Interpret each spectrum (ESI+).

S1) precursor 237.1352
Vs over 70%: 110.0711 [C5H8N3+] | M 10 to 30%: 72.0805 [C4H10N+]	82.0523	164.1186 [C9H14N3+]	237.1356 [precursor] | W up to 10%: 95.0602 [C5H7N2+]	146.0601 [C9H8NO+]	166.0614 [C7H8N3O2+]
Assignment: Ion formula C11H17N4O2+; adduct and structure open. Class: Carboxylic acids and derivatives. Observed at 1.3 min.

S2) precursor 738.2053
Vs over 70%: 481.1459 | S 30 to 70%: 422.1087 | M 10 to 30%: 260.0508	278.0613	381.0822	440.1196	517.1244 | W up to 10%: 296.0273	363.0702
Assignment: Unassigned. Observed at 1.5 min.

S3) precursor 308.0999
Vs over 70%: 179.0564 [C7H7N4O2+] | M 10 to 30%: 84.0441 [C4H6NO+]	163.0614 [C7H7N4O+]	178.0724 [C7H8N5O+]	308.1004 [precursor] | W up to 10%: 102.0547 [C4H8NO2+]	151.0612 [C6H7N4O+]	201.0775 [C10H9N4O+]	216.0884 [C10H10N5O+]	244.0831 [C11H10N5O2+]
Assignment: Likely formula C12H13N5O5 ([M+H]+, ion C12H14N5O5+). Class: Carboxylic acids and derivatives. Observed at 1.2 min.

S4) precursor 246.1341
Vs over 70%: 86.0962 [C5H12N+]	200.1283 [C10H18NO3+] | S 30 to 70%: 69.0696 [C5H9+]	87.0312	98.0962 [C6H12N+]	114.0548 [C5H8NO2+]	131.0576	182.1177 [C10H16NO2+] | M 10 to 30%: 55.9342	57.0333 [C3H5O+]	59.0364	69.0333 [C4H5O+]	70.0649 [C4H8N+]	85.0282 [C4H5O2+]	128.1068 [C7H14NO+]	131.9503	228.1235 [C11H18NO4+] | W up to 10%: 84.0442 [C4H6NO+]	84.0807 [C5H10N+]	87.0438 [C4H7O2+]	108.0440 [C6H6NO+]	246.1338 [precursor]
Assignment: Ion formula C11H20NO5+; adduct and structure open. Class: Carboxylic acids and derivatives. Observed at 1.3 min.

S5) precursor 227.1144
Vs over 70%: 110.0713 [C5H8N3+] | S 30 to 70%: 153.0771 [C6H9N4O+] | M 10 to 30%: 86.0600 [C4H8NO+]	86.0964 [C5H12N+]	96.0556 [C4H6N3+]	216.9910 | W up to 10%: 67.0542 [C5H7+]	68.0494 [C4H6N+]	70.0651 [C4H8N+]	72.0807 [C4H10N+]	72.9371	83.0604 [C4H7N2+]	93.0447 [C5H5N2+]	95.0854 [C7H11+]	195.0878 [C8H11N4O2+]	198.9803
Assignment: Likely formula C9H14N4O3 ([M+H]+, ion C9H15N4O3+). Observed at 1.3 min.
Ranked candidates for C9H14N4O3 [M+H]+: Carnosine, NCCC(=O)NC(Cc1cnc[nH]1)C(=O)O, p=0.12 | Alanylhistidine, CC(N)C(=O)NC(Cc1cnc[nH]1)C(=O)O, p=0.05 | CC(NC(=O)C(N)Cc1cnc[nH]1)C(=O)O, p=0.04 | something else, p=0.79

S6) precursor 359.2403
Vs over 70%: 70.0650 [C4H8N+] | S 30 to 70%: 86.0963 [C5H12N+]	210.1322	359.2417 [precursor] | M 10 to 30%: 112.0870 [C5H10N3+]	115.0864 [C5H11N2O+]	150.0913 [C9H12NO+]	157.1083 [C6H13N4O+]	175.1198 [C6H15N4O2+]	180.1214	183.1500 [C10H19N2O+]	209.1289 [C11H17N2O2+]	225.1722	227.1592	229.1298 [C9H17N4O3+]	253.1666 [C12H21N4O2+]	288.2044	305.1703 | W up to 10%: 125.0708 [C6H9N2O+]	179.1179 [C10H15N2O+]	211.1456	226.1545 [C11H20N3O2+]
Assignment: Likely formula C15H30N6O4 ([M+H]+, ion C15H31N6O4+). Observed at 1.3 min.

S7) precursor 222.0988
Vs over 70%: 121.0397 [C6H5N2O+] | S 30 to 70%: 163.0616 [C7H7N4O+]	181.0723 [C7H9N4O2+] | M 10 to 30%: 180.0883 [C7H10N5O+] | W up to 10%: 146.0351 [C7H4N3O+]
Assignment: Ion formula C9H12N5O2+; adduct and structure open. Observed at 1.5 min.

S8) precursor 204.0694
Vs over 70%: 56.0494 [C3H6N+] | M 10 to 30%: 73.0106 [C3H5S+]	90.0371 [C3H8NS+]	124.0758 [C7H10NO+]	158.0636 [C7H12NOS+] | W up to 10%: 55.9344	74.0235 [C2H4NO2+]	82.0651 [C5H8N+]	86.0599 [C4H8NO+]	102.0549 [C4H8NO2+]	121.0398	131.9506
Assignment: Ion formula C8H14NO3S+; adduct and structure open. Class: Carboxylic acids and derivatives. Observed at 1.5 min.

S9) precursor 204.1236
Vs over 70%: 72.0807 [C4H10N+] | S 30 to 70%: 57.0698 [C4H9+]	69.0334 [C4H5O+]	86.0599 [C4H8NO+]	87.0439 [C4H7O2+]	88.0392 [C3H6NO2+]	130.0863 [C6H12NO2+] | M 10 to 30%: 55.0542 [C4H7+]	56.0494 [C3H6N+]	60.0443 [C2H6NO+]	68.0494 [C4H6N+]	98.0963 [C6H12N+]	140.1071 [C8H14NO+] | W up to 10%: 55.9343	61.0283 [C2H5O2+]	70.0650 [C4H8N+]	74.0235 [C2H4NO2+]	82.0650 [C5H8N+]	110.0965 [C7H12N+]	122.0963 [C8H12N+]	131.9505	158.1177 [C8H16NO2+]
Assignment: Ion formula C9H18NO4+; adduct and structure open. Observed at 1.3 min.

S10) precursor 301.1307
Vs over 70%: 110.0713 [C5H8N3+] | M 10 to 30%: 136.0758 [C8H10NO+]	228.1139 [C13H14N3O+] | W up to 10%: 82.0524	83.0603 [C4H7N2+]	84.0807 [C5H10N+]	86.0963 [C5H12N+]	128.1071	166.0615 [C7H8N3O2+]	187.1447	301.1310 [precursor]
Assignment: Likely formula C15H16N4O3 ([M+H]+, ion C15H17N4O3+). Class: Carboxylic acids and derivatives. Observed at 1.3 min.
Ranked candidates: O=C1NC(Cc2cnc[nH]2)C(=O)NC1Cc1ccc(O)cc1 as [M+H]+ (in silico), p=0.19 | YH dipeptide, NC(Cc1ccc(O)cc1)C(=O)NC(Cc1cnc[nH]1)C(=O)O as [M+H-H2O]+, p=0.05 | something else, p=0.76

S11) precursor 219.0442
Vs over 70%: 70.0286 [C3H4NO+] | S 30 to 70%: 116.0165 [C4H6NOS+] | M 10 to 30%: 58.9949 [C2H3S+]	98.0059 [C4H4NS+]	173.0382 [C6H9N2O2S+] | W up to 10%: 86.9898 [C3H3OS+]	88.0215 [C3H6NS+]	150.1108	219.0447 [precursor]
Assignment: Likely formula C7H10N2O4S ([M+H]+, ion C7H11N2O4S+). Class: Carboxylic acids and derivatives. Observed at 1.4 min.

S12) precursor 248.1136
Vs over 70%: 84.0442 [C4H6NO+] | S 30 to 70%: 110.0599 [C6H8NO+]	128.0705 [C6H10NO2+]	156.0656 [C7H10NO3+]	174.0763 [C7H12NO4+] | M 10 to 30%: 59.0490 [C3H7O+]	82.0649 [C5H8N+]	202.1077 [C9H16NO4+] | W up to 10%: 69.0332 [C4H5O+]	85.0283 [C4H5O2+]	102.0548 [C4H8NO2+]	130.0497 [C5H8NO3+]	131.9503	152.0705 [C8H10NO2+]
Assignment: Likely formula C10H17NO6 ([M+H]+, ion C10H18NO6+). Class: Carboxylic acids and derivatives. Observed at 1.1 min.
Ranked candidates for C10H17NO6 [M+H]+: COC(=O)CC(C)NC(CCC(=O)O)C(=O)O (in silico), p=0.11 | something else, p=0.89

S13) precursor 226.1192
Vs over 70%: 166.0866 [C9H12NO2+] | S 30 to 70%: 70.0651 [C4H8N+]	150.0551 [C8H8NO2+]	168.0660 [C8H10NO3+] | M 10 to 30%: 84.0443 [C4H6NO+]	137.0838 [C8H11NO+•]	148.0759 [C9H10NO+]	208.0975 | W up to 10%: 94.0650 [C6H8N+]	122.0601 [C7H8NO+]	123.0680	147.0680
Assignment: Likely formula C10H15N3O3 ([M+H]+, ion C10H16N3O3+). Observed at 1.4 min.

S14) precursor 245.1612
Vs over 70%: 125.0711 [C6H9N2O+]	181.0977 [C9H13N2O2+] | S 30 to 70%: 70.0651 [C4H8N+] | M 10 to 30%: 153.1026 [C8H13N2O+] | W up to 10%: 84.0444 [C4H6NO+]	115.0867 [C5H11N2O+]	116.0707 [C5H10NO2+]	120.0809 [C8H10N+]	158.0928 [C6H12N3O2+]
Assignment: Likely formula C10H20N4O3 ([M+H]+, ion C10H21N4O3+). Class: Carboxylic acids and derivatives. Observed at 1.5 min.

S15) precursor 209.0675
Vs over 70%: 137.0459 [C5H5N4O+] | M 10 to 30%: 55.0178 [C3H3O+]	70.0650	209.0677 [precursor] | W up to 10%: 72.0807	73.0283 [C3H5O2+]	84.0443 [C4H6NO+]	110.0713 [C5H8N3+]	150.0551
Assignment: Likely formula C8H8N4O3 ([M+H]+, ion C8H9N4O3+). Class: Imidazopyrimidines. Observed at 1.3 min.
Ranked candidates for C8H8N4O3 [M+H]+: 3-(6-oxo-1H-purin-9-yl)propanoic acid, O=C(O)CCn1cnc2c(=O)[nH]cnc21, p=0.48 | something else, p=0.52

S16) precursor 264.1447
Vs over 70%: 200.1282 [C10H18NO3+] | S 30 to 70%: 86.0963 [C5H12N+]	126.0371	131.9504 | M 10 to 30%: 55.9344	57.0335 [C3H5O+]	69.0334 [C4H5O+]	69.0698 [C5H9+]	85.0283 [C4H5O2+]	87.0314	90.9476	98.0964 [C6H12N+]	114.0549 [C5H8NO2+]	128.1069 [C7H14NO+]	131.0576	144.9582	157.9659	169.9662	173.9612	182.1177 [C10H16NO2+]	228.1233 [C11H18NO4+]	246.1340 [C11H20NO5+]
Assignment: Ion formula C11H22NO6+; adduct and structure open. Observed at 1.3 min.

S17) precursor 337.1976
Vs over 70%: 187.1442 [C9H19N2O2+] | S 30 to 70%: 128.1068 [C7H14NO+] | M 10 to 30%: 84.0805 [C5H10N+]	86.0962 [C5H12N+] | W up to 10%: 126.0912 [C7H12NO+]	145.1334 [C7H17N2O+]	211.1444 [C11H19N2O2+]
Assignment: Likely formula C14H28N2O7 ([M+H]+, ion C14H29N2O7+). Observed at 1.1 min.

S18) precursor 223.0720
Vs over 70%: 137.0469 [C7H7NO2+•] | S 30 to 70%: 100.0399 [C4H6NO2+]	139.0511 [C6H7N2O2+] | M 10 to 30%: 55.0181 [C3H3O+]	67.0545 [C5H7+]	69.0338 [C4H5O+]	70.0654 [C4H8N+]	70.9582	72.0810	82.0293 [C4H4NO+]	120.0449 [C7H6NO+]	136.1124	146.0850	175.0881	177.0672	205.0621	205.0993 | W up to 10%: 81.0340 [C5H5O+]	81.0703 [C6H9+]	93.0703 [C7H9+]	153.0670	164.1077
Assignment: Ion formula C10H11N2O4+; adduct and structure open. Observed at 1.2 min.

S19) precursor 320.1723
Vs over 70%: 261.1245 [C14H17N2O3+] | S 30 to 70%: 233.1295 [C13H17N2O2+] | M 10 to 30%: 60.0556	70.0651 [C4H8N+]	85.0395 [C3H5N2O+]	98.0600 [C5H8NO+]	107.0491 [C7H7O+]	136.0755 [C8H10NO+]	155.0808 [C7H11N2O2+]	216.1021 [C13H14NO2+]	320.1732 [precursor] | W up to 10%: 84.0443 [C4H6NO+]	86.0961 [C5H12N+]	112.0868 [C5H10N3+]	127.0866 [C6H11N2O+]	131.9503	134.0599 [C8H8NO+]	166.1230 [C10H16NO+]	187.1447 [C9H19N2O2+]	190.0705	230.0686	260.1401 [C14H18N3O2+]
Assignment: Likely formula C15H21N5O3 ([M+H]+, ion C15H22N5O3+). Observed at 1.3 min.
Ranked candidates for C15H21N5O3 [M+H]+: N=C(N)NCCCC1NC(=O)C(Cc2ccc(O)cc2)NC1=O, p=0.50 | something else, p=0.50

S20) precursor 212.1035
Vs over 70%: 125.0707 [C6H9N2O+] | M 10 to 30%: 70.0649 [C4H8N+]	81.0332 [C5H5O+]	195.0765 [C9H11N2O3+]
Assignment: Likely formula C9H13N3O3 ([M+H]+, ion C9H14N3O3+). Class: Carboxylic acids and derivatives. Observed at 1.2 min.
Ranked candidates for C9H13N3O3 [M+H]+: NC(=O)CC1NC(=O)C2CCCN2C1=O (in silico), p=0.12 | something else, p=0.88

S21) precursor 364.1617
Vs over 70%: 70.0649 [C4H8N+]	156.0769 [C6H10N3O2+] | S 30 to 70%: 110.0712 [C5H8N3+] | M 10 to 30%: 181.0975 [C9H13N2O2+] | W up to 10%: 84.0441 [C4H6NO+]	191.0816 [C10H11N2O2+]	209.0929 [C10H13N2O3+]	364.1631 [precursor]
Assignment: Likely formula C16H21N5O5 ([M+H]+, ion C16H22N5O5+). Class: Polypeptides. Observed at 1.2 min.
Ranked candidates: O=C1CCC(C(=O)N2CCCC2C(=O)NC(Cc2cnc[nH]2)C(=O)O)N1 as [M+H]+ (in silico), p=0.17 | NC(CCC(=O)O)C(=O)N1CCCC1C(=O)NC(Cc1cnc[nH]1)C(=O)O as [M+H-H2O]+, p=0.08 | O=C1CCC(C(=O)NC(CC2C=NC=N2)C(=O)N2CCCC2C(=O)O)N1 as [M+H]+, p=0.03 | something else, p=0.72

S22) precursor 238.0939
Vs over 70%: 179.0570 [C7H7N4O2+] | M 10 to 30%: 60.0444 [C2H6NO+]	151.0619 [C6H7N4O+]	155.0455 [C6H7N2O3+]	167.0570 [C6H7N4O2+] | W up to 10%: 55.9344	137.0349 [C6H5N2O2+]
Assignment: Likely formula C9H11N5O3 ([M+H]+, ion C9H12N5O3+). Observed at 1.5 min.

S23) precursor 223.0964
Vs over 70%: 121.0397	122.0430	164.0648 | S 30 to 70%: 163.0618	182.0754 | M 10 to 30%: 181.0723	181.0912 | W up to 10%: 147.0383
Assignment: Unassigned. Observed at 1.5 min.

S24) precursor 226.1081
Vs over 70%: 166.0867 [C9H12NO2+] | S 30 to 70%: 70.0653 [C4H8N+]	150.0553 [C8H8NO2+]	168.0660 [C8H10NO3+]	208.0974 [C11H14NO3+] | M 10 to 30%: 84.0446 [C4H6NO+]	137.0839 [C8H11NO+•]	148.0760 [C9H10NO+] | W up to 10%: 94.0654 [C6H8N+]	122.0603 [C7H8NO+]	123.0681	147.0685	226.1085 [precursor]
Assignment: Likely formula C11H15NO4 ([M+H]+, ion C11H16NO4+). Class: Pyridines and derivatives. Observed at 1.4 min.
Ranked candidates for C11H15NO4 [M+H]+: CCC1OCc2c(CO)cnc(CO)c2O1, p=0.17 | CC(=O)CC(O)c1c(CO)cnc(C)c1O (in silico), p=0.11 | CC1(C)OCc2c(CO)cnc(CO)c2O1, p=0.03 | something else, p=0.69

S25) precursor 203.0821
Vs over 70%: 130.0651 [C9H8N+]	157.0761 [C10H9N2+] | M 10 to 30%: 72.0806	86.0962	203.0819 [precursor]
Assignment: Ion formula C11H11N2O2+; adduct and structure open. Observed at 1.4 min.

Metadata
Species: Burkholderia
Acquired on: Orbitrap ID-X
Study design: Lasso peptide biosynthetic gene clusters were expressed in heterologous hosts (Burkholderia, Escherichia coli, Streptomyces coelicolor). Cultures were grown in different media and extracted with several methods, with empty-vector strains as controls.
Sample metadata: method: Orbitrap ID-X LC-MS/MS; medium: M20; extract: butanol
Dataset: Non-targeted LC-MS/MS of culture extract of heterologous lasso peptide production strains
